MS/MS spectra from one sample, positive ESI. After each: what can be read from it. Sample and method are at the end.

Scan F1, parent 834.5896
strong (>30%): 834.598 [C48H85NO8P+ precursor]
medium (5-30%): 104.103 184.074 [C12H10NO+] 264.263 313.290 575.498 [C37H67O4+] 576.495 [C36H66NO4+] 577.480 [C36H65O5+] 636.339 827.231
Assignment: [M+H]+ of PC 40:6, C48H84NO8P (rule-based lipid annotation). Sum composition; the individual chains are not resolved. Observed at 10.1 min.

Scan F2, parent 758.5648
strong (>30%): 758.564 [C42H81NO8P+ precursor]
medium (5-30%): 124.998 [C2H6O4P+] 184.073 [C5H15NO4P+] 756.533
weak (<5%): 98.978 104.104 126.000 419.249 440.930 739.608
Assignment: Level 3: PC 34:2 | C42H80NO8P | [M+H]+. Sum composition; the individual chains are not resolved. Observed at 8.5 min.

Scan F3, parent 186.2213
strong (>30%): 130.159 [C8H20N+ (loss of C4H8)]
medium (5-30%): 102.056 186.223 [C12H28N+ precursor]
Assignment: Ion formula C12H28N+; adduct and structure open. Estimated probability 0.95. Observed at 11.1 min.

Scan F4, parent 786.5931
strong (>30%): 786.600 [C44H85NO8P+ precursor]
medium (5-30%): 124.999 [C2H6O4P+] 184.076 [C12H10NO+]
weak (<5%): 98.982 104.107 [C5H14NO+] 185.078 341.297
Assignment: Ion formula C44H85NO8P+; adduct and structure open. Estimated probability 1.00. Observed at 9.8 min.

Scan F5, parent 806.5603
strong (>30%): 806.568 [C46H81NO8P+ precursor]
medium (5-30%): 95.078 104.104 124.998 184.071 [C9H12O4+•] 443.254 478.311
weak (<5%): 265.148 341.300 458.507
Assignment: phosphatidylcholine; PC 38:6; C46H80NO8P; [M+H]+. Sum composition; the individual chains are not resolved. Observed at 8.6 min.

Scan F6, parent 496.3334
strong (>30%): 124.999 [C2H6O4P+] 496.336 [C24H51NO7P+ precursor]
medium (5-30%): 98.984 [H4O4P+] 104.103 184.074 [C12H10NO+] 313.263 478.326 [C24H49NO6P+ (loss of H2O)] 494.327
weak (<5%): 105.059 477.871
Assignment: Ion formula C24H51NO7P+; adduct and structure open. Estimated probability 0.98. Observed at 9.6 min.

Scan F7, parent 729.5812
strong (>30%): 729.591 [C41H82N2O6P+ precursor]
medium (5-30%): 125.000 [C2H6O4P+] 184.073 337.266 727.583
weak (<5%): 392.292 496.344 587.534 589.533 711.603
Assignment: Lipid: SM 36:2;O2 (C41H81N2O6P, [M+H]+). Sum composition; the individual chains are not resolved. Observed at 10.0 min.

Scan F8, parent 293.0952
strong (>30%): 114.055 [C5H8NO2+] 132.064 [C5H10NO3+] 160.059 [C6H10NO4+ (piece *CCN(CC(=O)O)CC(=O)O)] 293.097 [C10H17N2O8+ precursor]
medium (5-30%): 101.040 102.052 103.056 133.068
Assignment: Best structure, with high confidence: EDTA, O=C(O)CN(CCN(CC(=O)O)CC(=O)O)CC(=O)O (C10H16N2O8, [M+H]+). Class: Carboxylic acids and derivatives. Estimated probability 0.94. Observed at 1.5 min.
Ranked candidates for C10H16N2O8 [M+H]+: EDTA, O=C(O)CN(CCN(CC(=O)O)CC(=O)O)CC(=O)O, p=0.94 | not listed, p=0.06

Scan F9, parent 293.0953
strong (>30%): 114.054 [C5H8NO2+] 132.064 [C5H10NO3+] 160.060 [C6H10NO4+ (piece *CCN(CC(=O)O)CC(=O)O)]
medium (5-30%): 102.053 133.069 293.098 [C10H17N2O8+ precursor]
Assignment: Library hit: EDTA; C10H16N2O8; [M+H]+; O=C(O)CN(CCN(CC(=O)O)CC(=O)O)CC(=O)O. Observed at 2.3 min.

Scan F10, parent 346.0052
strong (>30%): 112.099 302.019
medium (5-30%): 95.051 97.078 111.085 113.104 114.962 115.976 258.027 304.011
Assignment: Not annotated. Observed at 4.9 min.

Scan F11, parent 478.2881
strong (>30%): 337.273 [C21H37O3+]
medium (5-30%): 306.271 338.275
weak (<5%): 459.286
Assignment: lysophosphatidylethanolamine; LPE 18:2; C23H44NO7P; [M+H]+. Observed at 9.3 min.

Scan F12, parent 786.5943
strong (>30%): 786.601 [C44H85NO8P+ precursor]
medium (5-30%): 124.998 [C2H6O4P+] 184.075 [C12H10NO+]
weak (<5%): 98.978 104.108 185.084
Assignment: Ion formula C44H85NO8P+; adduct and structure open. Estimated probability 1.00. Observed at 9.3 min.

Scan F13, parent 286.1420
strong (>30%): 115.054 [C9H7+] 286.143 [C17H20NO3+ precursor]
medium (5-30%): 105.026 112.071 116.062 119.073 135.044 [C8H7O2+] 143.048 [C10H7O+]
weak (<5%): 103.055 [C8H7+] 117.063
Assignment: Ion formula C17H20NO3+; adduct and structure open. Estimated probability 1.00. Observed at 8.7 min.

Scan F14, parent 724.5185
strong (>30%): 361.274 364.261
medium (5-30%): 105.066 362.274 363.284 365.267 583.504 [C39H67O3+] 584.500 [C38H66NO3+] 585.519 [C39H69O3+] 724.515
Assignment: C41H75NO7P+; most likely C41H74NO7P as [M+H]+. No structure assigned. Estimated probability 0.93. Observed at 10.8 min.

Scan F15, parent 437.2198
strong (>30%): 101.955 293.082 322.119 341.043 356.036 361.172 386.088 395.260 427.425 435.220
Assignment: No confident match or formula. Observed at 5.2 min.

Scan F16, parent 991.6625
strong (>30%): 104.105 496.339 497.342 991.668 [C48H101N2O14P2+ precursor]
medium (5-30%): 184.076 [C12H10NO+] 313.272 [C19H37O3+] 478.328 479.333 498.344
weak (<5%): 105.111
Assignment: Ion formula C48H101N2O14P2+; adduct and structure open. Estimated probability 0.98. Observed at 9.7 min.

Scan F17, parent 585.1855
strong (>30%): 293.099
medium (5-30%): 114.057 132.066 [C5H10NO3+] 294.099 [C17H14N2O3+•]
Assignment: Ion formula C20H33N4O16+; adduct and structure open. Estimated probability 0.98. Observed at 1.7 min.

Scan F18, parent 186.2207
strong (>30%): 130.158 [C8H20N+ (loss of C4H8)]
medium (5-30%): 128.138
Assignment: Ion formula C12H28N+; adduct and structure open. Estimated probability 1.00. Observed at 10.6 min.

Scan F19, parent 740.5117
strong (>30%): 599.500 [C39H67O4+] 600.503 601.512 602.523
medium (5-30%): 109.095 313.270 [C19H37O3+] 603.549 740.517 [C41H75NO8P+ precursor]
weak (<5%): 105.066
Assignment: Ion formula C41H75NO8P+; adduct and structure open. Estimated probability 0.99. Observed at 11.0 min.

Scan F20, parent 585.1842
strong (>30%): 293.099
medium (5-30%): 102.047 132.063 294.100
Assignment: Ion formula C20H33N4O16+; adduct and structure open. Estimated probability 0.98. Observed at 2.3 min.

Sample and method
Source: Homo sapiens
Instrument: micrOTOF-Q II
Study design: Metabolomics and lipidomics of cells infected with SARS-CoV-2 to find biomarkers of the inflammatory condition.
Method: HPLC-MS, micrOTOF-Q II
Title: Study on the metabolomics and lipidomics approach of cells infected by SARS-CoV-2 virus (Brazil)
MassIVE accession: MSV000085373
